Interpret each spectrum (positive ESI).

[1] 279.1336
very strong, > 70 %: 133.0647 [C9H9O+ (loss of C5H10N2O3)] | medium, 10–30 %: 130.0499 [C5H8NO3+ (loss of C9H11NO)], 147.0764 [C5H11N2O3+ (loss of C9H8O)] | weak, ≤ 10 %: 84.0445 [C4H6NO+ (loss of C10H13NO3)], 105.0699 [C8H9+ (loss of C6H10N2O4)]
ID: Ion C14H19N2O4+, likely [M+H]+ of C14H18N2O4; structure open. Estimated probability 0.97. tR 1.5 min.
Chance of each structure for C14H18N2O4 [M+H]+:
  8% NC(=O)CCC(NCC=Cc1ccc(O)cc1)C(=O)O (in silico)
  5% NC(CCC(=O)NC1CCOc2ccccc21)C(=O)O (in silico)
  87% not listed

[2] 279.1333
very strong, > 70 %: 133.0647 [C9H9O+ (loss of C5H10N2O3)] | medium, 10–30 %: 105.0699 [C8H9+ (loss of C6H10N2O4)], 130.0498 [C5H8NO3+ (loss of C9H11NO)], 147.0764 [C5H11N2O3+ (loss of C9H8O)] | weak, ≤ 10 %: 84.0445 [C4H6NO+ (loss of C10H13NO3)]
ID: Ion C14H19N2O4+, likely [M+H]+ of C14H18N2O4; structure open. Class: Carboxylic acids and derivatives. Estimated probability 0.97. tR 1.6 min.
Chance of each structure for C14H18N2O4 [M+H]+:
  8% NC(=O)CCC(NCC=Cc1ccc(O)cc1)C(=O)O (in silico)
  5% NC(CCC(=O)NC1CCOc2ccccc21)C(=O)O (in silico)
  87% not listed

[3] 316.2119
very strong, > 70 %: 102.0913 [C5H12NO+] | strong, 30–70 %: 316.2117 [C16H30NO5+ (precursor)] | medium, 10–30 %: 123.1167 [C9H15+ (loss of C7H15NO5)] | weak, ≤ 10 %: 81.0699 [C6H9+], 84.0808 [C5H10N+]
ID: Ion C16H30NO5+, likely [M+H]+ of C16H29NO5; structure open. Class: Fatty Acyls. Estimated probability 0.91. tR 1.7 min.
Chance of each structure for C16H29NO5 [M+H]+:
  11% COC(=O)CCC(=O)OCCN1C(C)(C)CC(O)CC1(C)C
  3% CC1(C)CC(OC(=O)CCCC(=O)O)CC(C)(C)N1CCO (in silico)
  3% COC(=O)CCC(=O)OC1CC(C)(C)N(CCO)C(C)(C)C1 (in silico)
  83% not listed

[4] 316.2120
very strong, > 70 %: 102.0914 [C5H12NO+] | strong, 30–70 %: 316.2118 [C16H30NO5+ (precursor)] | medium, 10–30 %: 123.1169 [C9H15+ (loss of C7H15NO5)] | weak, ≤ 10 %: 81.0700 [C6H9+]
ID: Ion C16H30NO5+, likely [M+H]+ of C16H29NO5; structure open. Estimated probability 0.91. tR 1.8 min.
Chance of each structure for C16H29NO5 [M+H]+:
  11% COC(=O)CCC(=O)OCCN1C(C)(C)CC(O)CC1(C)C
  3% CC1(C)CC(OC(=O)CCCC(=O)O)CC(C)(C)N1CCO (in silico)
  3% COC(=O)CCC(=O)OC1CC(C)(C)N(CCO)C(C)(C)C1 (in silico)
  83% not listed

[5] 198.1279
very strong, > 70 %: 91.0543 [C7H7+ (loss of C7H9N)] | medium, 10–30 %: 198.1277 [C14H16N+ (precursor)] | weak, ≤ 10 %: 181.1012 [C14H13+ (loss of NH3)]
ID: Composition C14H16N+; not identified further. Class: Benzene and substituted derivatives. Estimated probability 1.00. tR 2.3 min.

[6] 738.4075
very strong, > 70 %: 481.2952 [C30H41O5+] | strong, 30–70 %: 95.0492 [C6H7O+], 97.0649 [C6H9O+], 111.0804 [C7H11O+], 135.0804 [C9H11O+], 161.0962 [C11H13O+], 175.1118 [C12H15O+], 463.2849, 625.3372 | medium, 10–30 %: 119.0855 [C9H11+], 149.0961 [C10H13O+], 159.1171 [C12H15+], 325.2149 [C22H29O2+], 445.2738
ID: C38H56O13, [M+NH4]+: Cucurbitacin B 2-O-beta-D-glucoside or an isomer (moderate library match). CC(=O)OC(C)(C)C=CC(=O)C(C)(O)C1C(O)CC2(C)C3CC=C4C(CC(OC5OC(CO)C(O)C(O)C5O)C(=O)C4(C)C)C3(C)C(=O)CC12C. tR 3.4 min.

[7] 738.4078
very strong, > 70 %: 481.2949 [C30H41O5+] | strong, 30–70 %: 463.2845 | medium, 10–30 %: 95.0491 [C6H7O+], 97.0649 [C6H9O+], 111.0804 [C7H11O+], 123.0804 [C8H11O+], 161.0962 [C11H13O+], 189.1279 [C13H17O+], 421.2747 [C28H37O3+], 499.3052 | weak, ≤ 10 %: 133.1010 [C10H13+], 145.1018 [C11H13+], 147.1169 [C11H15+], 175.1117 [C12H15O+]
ID: C38H56O13, seen as [M+NH4]+. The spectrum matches Cucurbitacin B 2-O-beta-D-glucoside, CC(=O)OC(C)(C)C=CC(=O)C(C)(O)C1C(O)CC2(C)C3CC=C4C(CC(OC5OC(CO)C(O)C(O)C5O)C(=O)C4(C)C)C3(C)C(=O)CC12C (MSI level 2). Regioisomers cannot be ruled out by MS2. tR 3.7 min.

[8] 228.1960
very strong, > 70 %: 95.0855 [C7H11+ (loss of C6H15NO2)], 175.1480 [C13H19+ (loss of 2 H2O + NH3)] | strong, 30–70 %: 81.0700 [C6H9+ (loss of C7H17NO2)], 83.0857 [C6H11+ (loss of C7H15NO2)], 109.1011 [C8H13+ (loss of C5H13NO2)] | medium, 10–30 %: 93.0699 [C7H9+ (loss of C6H17NO2)], 97.1012 [C7H13+ (loss of C6H13NO2)], 119.0855 [C9H11+ (loss of C4H15NO2)], 133.1014 [C10H13+ (loss of C3H13NO2)], 147.1164 [C11H15+ (loss of C2H11NO2)], 151.1481 [C11H19+ (loss of C2H7NO2)], 193.1587 [C13H21O+ (loss of H2O + NH3)], 228.1961 [C13H26NO2+ (precursor)] | weak, ≤ 10 %: 111.0804 [C7H11O+ (loss of C6H15NO)]
ID: Composition C13H26NO2+; not identified further. Estimated probability 1.00. tR 4.0 min.

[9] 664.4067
very strong, > 70 %: 467.3139 [C30H43O4+ (loss of C6H15NO6)] | strong, 30–70 %: 109.1013 [C8H13+], 325.2165 [C22H29O2+], 449.3040 | medium, 10–30 %: 189.1278 [C13H17O+], 343.2274 [C22H31O3+], 367.2273 [C24H31O3+], 385.2378 [C24H33O4+], 407.2961 [C28H39O2+], 423.2894 [C28H39O3+], 425.3054 [C28H41O3+] | weak, ≤ 10 %: 135.0804 [C9H11O+], 259.1694 [C17H23O2+], 265.1976
ID: Ion C36H58NO10+, likely [M+NH4]+ of C36H54O10; structure open. Estimated probability 0.97. tR 4.1 min.

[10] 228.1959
very strong, > 70 %: 95.0855 [C7H11+ (loss of C6H15NO2)] | strong, 30–70 %: 81.0700 [C6H9+ (loss of C7H17NO2)], 83.0857 [C6H11+ (loss of C7H15NO2)], 109.1011 [C8H13+ (loss of C5H13NO2)], 175.1480 [C13H19+ (loss of 2 H2O + NH3)], 193.1591 [C13H21O+ (loss of H2O + NH3)] | medium, 10–30 %: 93.0697 [C7H9+ (loss of C6H17NO2)], 97.1010 [C7H13+ (loss of C6H13NO2)], 105.0697 [C8H9+ (loss of C5H17NO2)], 119.0854 [C9H11+ (loss of C4H15NO2)], 133.1012 [C10H13+ (loss of C3H13NO2)], 137.0961, 147.1168 [C11H15+ (loss of C2H11NO2)], 228.1958 [C13H26NO2+ (precursor)]
ID: Composition C13H26NO2+; not identified further. Estimated probability 1.00. tR 4.2 min.

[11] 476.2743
very strong, > 70 %: 119.0856 [C9H11+] | strong, 30–70 %: 335.2580 [C21H35O3+ (loss of C2H8NO4P)] | medium, 10–30 %: 81.0700 [C6H9+], 135.0804 [C9H11O+] | weak, ≤ 10 %: 93.0700 [C7H9+], 95.0856 [C7H11+], 107.0854 [C8H11+], 415.2109
ID: Composition C23H43NO7P+; not identified further. Estimated probability 1.00. tR 4.8 min.

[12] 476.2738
very strong, > 70 %: 433.2326 [C19H39NaO7P+ (loss of C2H5N)] | strong, 30–70 %: 313.2735 [C19H37O3+ (loss of C2H7NNaO4P)], 476.2715 [C21H44NNaO7P+ (precursor)] | medium, 10–30 %: 120.9663, 415.2229 [C19H37NaO6P+ (loss of C2H7NO)] | weak, ≤ 10 %: 195.0028 [C3H9NaO6P+]
ID: C21H44NO7P, seen as [M+Na]+: LPE 16:0. tR 5.1 min.

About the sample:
Species: Cucumis melo
Mass spectrometer: Q Exactive
Treatment: uninoculated control
Material: root
Data set: bacterized plants
Repository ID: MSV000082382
